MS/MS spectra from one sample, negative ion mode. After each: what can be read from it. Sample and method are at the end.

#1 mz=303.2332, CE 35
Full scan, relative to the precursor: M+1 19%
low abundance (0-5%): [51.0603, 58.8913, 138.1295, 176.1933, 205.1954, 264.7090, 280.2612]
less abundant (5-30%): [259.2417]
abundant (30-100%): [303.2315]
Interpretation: Composition C20H31O2-; not identified further. tR 682 s.
Assigned peaks: m/z 303.2315 precursor; m/z 259.2417 C19H31-; m/z 205.1954 C15H25-

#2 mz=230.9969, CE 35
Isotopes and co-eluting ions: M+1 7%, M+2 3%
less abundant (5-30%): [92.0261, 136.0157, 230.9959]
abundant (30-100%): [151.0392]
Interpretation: C8H7O6S-; most likely C8H8O6S as [M-H]-. No structure assigned. tR 682 s.
Structure candidates for C8H8O6S [M-H]-, most likely first: methyl-4-hydroxybenzoate O-sulfate, COC(=O)c1ccc(OS(=O)(=O)O)cc1 0.49; Vanillin-4-sulfate, COc1cc(C=O)ccc1OS(=O)(=O)O 0.04; COC(=O)c1cccc(OS(=O)(=O)O)c1 (in silico) 0.03; something else 0.44
Assigned peaks: m/z 230.9959 precursor; m/z 151.0392 C8H7O3-; m/z 136.0157 C7H4O3-•; m/z 92.0261 C6H4O-•

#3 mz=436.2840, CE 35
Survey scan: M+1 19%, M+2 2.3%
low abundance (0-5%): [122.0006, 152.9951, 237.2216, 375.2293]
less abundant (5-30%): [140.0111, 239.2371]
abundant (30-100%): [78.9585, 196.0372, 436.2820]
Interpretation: Composition C21H43NO6P-; not identified further. Class: Glycerophospholipids. tR 682 s.
Assigned peaks: m/z 436.2820 precursor; m/z 375.2293 C19H36O5P-; m/z 239.2371 C16H31O-; m/z 237.2216 C16H29O-; m/z 196.0372 C5H11NO5P-; m/z 152.9951 C3H6O5P-; m/z 140.0111 C2H7NO4P-; m/z 122.0006 C2H5NO3P-; m/z 78.9585 O3P-

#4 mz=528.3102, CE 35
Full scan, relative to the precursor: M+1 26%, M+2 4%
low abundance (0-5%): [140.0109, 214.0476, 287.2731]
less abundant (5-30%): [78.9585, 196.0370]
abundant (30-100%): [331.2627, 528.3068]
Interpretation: Fragments are those of a lysophosphatidylethanolamine. Mass fits LPE 22:4, C27H48NO7P, as [M-H]-. tR 683 s.
Assigned peaks: m/z 528.3068 precursor; m/z 331.2627 C22H35O2-; m/z 287.2731 C21H35-; m/z 214.0476 C5H13NO6P-; m/z 196.0370 C5H11NO5P-; m/z 140.0109 C2H7NO4P-; m/z 78.9585 O3P-

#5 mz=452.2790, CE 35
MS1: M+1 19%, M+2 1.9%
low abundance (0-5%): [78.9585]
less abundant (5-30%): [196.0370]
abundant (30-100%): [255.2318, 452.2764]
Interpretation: LPE 16:0, C21H44NO7P, [M-H]-; lysophosphatidylethanolamine by its class-specific fragments. tR 683 s.
Assigned peaks: m/z 452.2764 precursor; m/z 255.2318 C16H31O2-; m/z 196.0370 C5H11NO5P-; m/z 78.9585 O3P-

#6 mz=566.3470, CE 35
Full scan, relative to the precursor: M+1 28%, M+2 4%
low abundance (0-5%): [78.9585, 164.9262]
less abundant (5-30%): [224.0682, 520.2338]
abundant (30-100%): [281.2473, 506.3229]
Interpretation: Level 3: LPC 18:1 | C26H52NO7P | [M+HCOO]-. tR 685 s.
Assigned peaks: m/z 506.3229 C25H49NO7P-; m/z 281.2473 C18H33O2-; m/z 224.0682 C7H15NO5P-; m/z 78.9585 O3P-

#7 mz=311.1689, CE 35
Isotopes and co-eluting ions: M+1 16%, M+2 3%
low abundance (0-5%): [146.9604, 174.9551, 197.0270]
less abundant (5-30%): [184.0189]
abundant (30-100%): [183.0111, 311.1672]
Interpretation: Composition C17H27O3S-; not identified further. Class: Benzene and substituted derivatives. tR 685 s.
Assigned peaks: m/z 311.1672 precursor; m/z 197.0270 C9H9O3S-; m/z 184.0189 C8H8O3S-•; m/z 183.0111 C8H7O3S-

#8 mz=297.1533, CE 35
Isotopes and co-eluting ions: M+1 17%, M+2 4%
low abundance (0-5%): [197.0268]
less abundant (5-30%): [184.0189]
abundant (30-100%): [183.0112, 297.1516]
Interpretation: C16H25O3S-; most likely C16H26O3S as [M-H]-. No structure assigned. Class: Benzene and substituted derivatives. tR 685 s.
Structure candidates for C16H26O3S [M-H]-, most likely first: 4-decan-3-ylbenzenesulfonic acid, CCCCCCCC(CC)c1ccc(S(=O)(=O)O)cc1 0.19; 4-decan-2-ylbenzenesulfonic acid, CCCCCCCCC(C)c1ccc(S(=O)(=O)O)cc1 0.07; 4-decylbenzenesulfonic acid, CCCCCCCCCCc1ccc(S(=O)(=O)O)cc1 0.05; 4-decan-5-ylbenzenesulfonic acid, CCCCCC(CCCC)c1ccc(S(=O)(=O)O)cc1 0.04; C10-LAS, CCCCCCC(CCC)c1ccc(S(=O)(=O)O)cc1 0.04; something else 0.61
Assigned peaks: m/z 297.1516 precursor; m/z 197.0268 C9H9O3S-; m/z 184.0189 C8H8O3S-•; m/z 183.0112 C8H7O3S-

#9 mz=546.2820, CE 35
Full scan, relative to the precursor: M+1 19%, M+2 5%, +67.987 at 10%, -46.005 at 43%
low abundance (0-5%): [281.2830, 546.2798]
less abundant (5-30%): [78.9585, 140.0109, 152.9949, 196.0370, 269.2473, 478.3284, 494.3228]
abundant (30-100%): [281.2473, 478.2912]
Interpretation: Composition C24H46NNaO9P-; not identified further. Class: Glycerophospholipids. Another ion of the same compound would help confirm this. tR 685 s.
Assigned peaks: m/z 546.2798 precursor; m/z 478.2912 C23H45NO7P-; m/z 281.2830 C19H37O-; m/z 281.2473 C18H33O2-; m/z 269.2473 C17H33O2-; m/z 78.9585 O3P-

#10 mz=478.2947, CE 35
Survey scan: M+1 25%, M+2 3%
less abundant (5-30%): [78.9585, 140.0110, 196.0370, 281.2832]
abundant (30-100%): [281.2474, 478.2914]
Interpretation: LPE 18:1, C23H46NO7P, [M-H]-; lysophosphatidylethanolamine by its class-specific fragments. Double-bond position and branching are not determined. Co-elutes with scan 9, which gives this ion as a fragment: possibly formed in the source. tR 686 s.
Assigned peaks: m/z 478.2914 precursor; m/z 281.2832 C19H37O-; m/z 281.2474 C18H33O2-; m/z 196.0370 C5H11NO5P-; m/z 140.0110 C2H7NO4P-; m/z 78.9585 O3P-

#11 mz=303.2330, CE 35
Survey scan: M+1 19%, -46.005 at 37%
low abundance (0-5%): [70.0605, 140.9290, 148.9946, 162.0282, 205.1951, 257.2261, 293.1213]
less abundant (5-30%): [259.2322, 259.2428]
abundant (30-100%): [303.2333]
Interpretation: Unassigned. tR 687 s.

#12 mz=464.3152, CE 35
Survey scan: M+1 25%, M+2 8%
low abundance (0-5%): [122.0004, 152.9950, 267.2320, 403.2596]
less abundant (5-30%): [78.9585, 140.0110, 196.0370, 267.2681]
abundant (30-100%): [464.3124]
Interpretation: Composition C23H47NO6P-; not identified further. Class: Glycerophospholipids. tR 689 s.
Assigned peaks: m/z 464.3124 precursor; m/z 403.2596 C21H40O5P-; m/z 267.2681 C18H35O-; m/z 267.2320 C17H31O2-; m/z 196.0370 C5H11NO5P-; m/z 152.9950 C3H6O5P-; m/z 140.0110 C2H7NO4P-; m/z 122.0004 C2H5NO3P-; m/z 78.9585 O3P-

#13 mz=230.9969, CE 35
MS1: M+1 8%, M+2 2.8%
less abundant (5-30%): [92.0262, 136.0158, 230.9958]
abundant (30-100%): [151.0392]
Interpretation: C8H7O6S-; most likely C8H8O6S as [M-H]-. No structure assigned. tR 689 s.
Structure candidates for C8H8O6S [M-H]-, most likely first: methyl-4-hydroxybenzoate O-sulfate, COC(=O)c1ccc(OS(=O)(=O)O)cc1 0.49; Vanillin-4-sulfate, COc1cc(C=O)ccc1OS(=O)(=O)O 0.04; COC(=O)c1cccc(OS(=O)(=O)O)c1 (in silico) 0.03; something else 0.44
Assigned peaks: m/z 230.9958 precursor; m/z 151.0392 C8H7O3-; m/z 136.0158 C7H4O3-•; m/z 92.0262 C6H4O-•

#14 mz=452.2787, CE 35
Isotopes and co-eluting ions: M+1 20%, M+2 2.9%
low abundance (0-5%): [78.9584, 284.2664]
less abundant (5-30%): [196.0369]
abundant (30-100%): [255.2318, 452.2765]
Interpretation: Level 3: LPE 16:0 | C21H44NO7P | [M-H]-. tR 689 s.
Assigned peaks: m/z 452.2765 precursor; m/z 255.2318 C16H31O2-; m/z 196.0369 C5H11NO5P-; m/z 78.9584 O3P-

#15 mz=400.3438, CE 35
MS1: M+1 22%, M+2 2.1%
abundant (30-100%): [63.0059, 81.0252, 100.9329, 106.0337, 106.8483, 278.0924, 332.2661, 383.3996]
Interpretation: No confident match or formula. tR 690 s.

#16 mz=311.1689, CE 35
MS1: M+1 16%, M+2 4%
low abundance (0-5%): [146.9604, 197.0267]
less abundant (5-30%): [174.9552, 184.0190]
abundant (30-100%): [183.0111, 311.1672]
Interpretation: Composition C17H27O3S-; not identified further. Class: Benzene and substituted derivatives. tR 690 s.
Assigned peaks: m/z 311.1672 precursor; m/z 197.0267 C9H9O3S-; m/z 184.0190 C8H8O3S-•; m/z 183.0111 C8H7O3S-

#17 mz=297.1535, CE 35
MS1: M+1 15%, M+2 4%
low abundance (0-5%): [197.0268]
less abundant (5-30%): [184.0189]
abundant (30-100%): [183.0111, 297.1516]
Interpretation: C16H25O3S-; most likely C16H26O3S as [M-H]-. No structure assigned. Class: Benzene and substituted derivatives. tR 690 s.
Structure candidates for C16H26O3S [M-H]-, most likely first: 4-decan-3-ylbenzenesulfonic acid, CCCCCCCC(CC)c1ccc(S(=O)(=O)O)cc1 0.19; 4-decan-2-ylbenzenesulfonic acid, CCCCCCCCC(C)c1ccc(S(=O)(=O)O)cc1 0.07; 4-decylbenzenesulfonic acid, CCCCCCCCCCc1ccc(S(=O)(=O)O)cc1 0.05; 4-decan-5-ylbenzenesulfonic acid, CCCCCC(CCCC)c1ccc(S(=O)(=O)O)cc1 0.04; C10-LAS, CCCCCCC(CCC)c1ccc(S(=O)(=O)O)cc1 0.04; something else 0.61
Assigned peaks: m/z 297.1516 precursor; m/z 197.0268 C9H9O3S-; m/z 184.0189 C8H8O3S-•; m/z 183.0111 C8H7O3S-

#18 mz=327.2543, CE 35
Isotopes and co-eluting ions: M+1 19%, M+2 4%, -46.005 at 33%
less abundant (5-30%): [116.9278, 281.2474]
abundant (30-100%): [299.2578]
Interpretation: Composition C19H35O4-; not identified further. Class: Fatty Acyls. tR 692 s.
Assigned peaks: m/z 299.2578 C18H35O3-; m/z 281.2474 C18H33O2-

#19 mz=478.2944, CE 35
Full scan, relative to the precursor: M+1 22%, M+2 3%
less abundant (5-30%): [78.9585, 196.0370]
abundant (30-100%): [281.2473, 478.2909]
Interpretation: LPE 18:1, C23H46NO7P, [M-H]-; lysophosphatidylethanolamine by its class-specific fragments. tR 692 s.
Assigned peaks: m/z 478.2909 precursor; m/z 281.2473 C18H33O2-; m/z 196.0370 C5H11NO5P-; m/z 78.9585 O3P-

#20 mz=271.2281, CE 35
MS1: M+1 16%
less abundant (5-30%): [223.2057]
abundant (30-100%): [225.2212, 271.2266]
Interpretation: Composition C16H31O3-; not identified further. Class: Fatty Acyls. tR 693 s.
Assigned peaks: m/z 271.2266 precursor; m/z 225.2212 C15H29O-; m/z 223.2057 C15H27O-

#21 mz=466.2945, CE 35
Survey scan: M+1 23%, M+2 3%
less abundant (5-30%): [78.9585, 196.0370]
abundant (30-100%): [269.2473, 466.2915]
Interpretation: Fragments are those of a lysophosphatidylethanolamine. Mass fits LPE 17:0, C22H46NO7P, as [M-H]-. tR 694 s.
Assigned peaks: m/z 466.2915 precursor; m/z 269.2473 C17H33O2-; m/z 196.0370 C5H11NO5P-; m/z 78.9585 O3P-

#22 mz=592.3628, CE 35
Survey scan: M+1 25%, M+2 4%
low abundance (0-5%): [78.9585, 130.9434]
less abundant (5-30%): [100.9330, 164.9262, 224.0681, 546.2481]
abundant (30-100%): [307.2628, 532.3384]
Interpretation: Level 3: LPC 20:2 | C28H54NO7P | [M+HCOO]-. tR 694 s.
Assigned peaks: m/z 532.3384 C27H51NO7P-; m/z 307.2628 C20H35O2-; m/z 224.0681 C7H15NO5P-; m/z 78.9585 O3P-

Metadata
Species: Homo sapiens
Acquired on: Thermo Fusion Tribrid Orbitrap
Sample: clinical group: non-IBD control; treatment: none (non-IBD control); material: colon biopsy; chromatography: Reversed phase; ACQUITY UPLC CSH C18 (100 x 1 mm, 1.7 um); factor: Control; sample source: Biopsy
Project: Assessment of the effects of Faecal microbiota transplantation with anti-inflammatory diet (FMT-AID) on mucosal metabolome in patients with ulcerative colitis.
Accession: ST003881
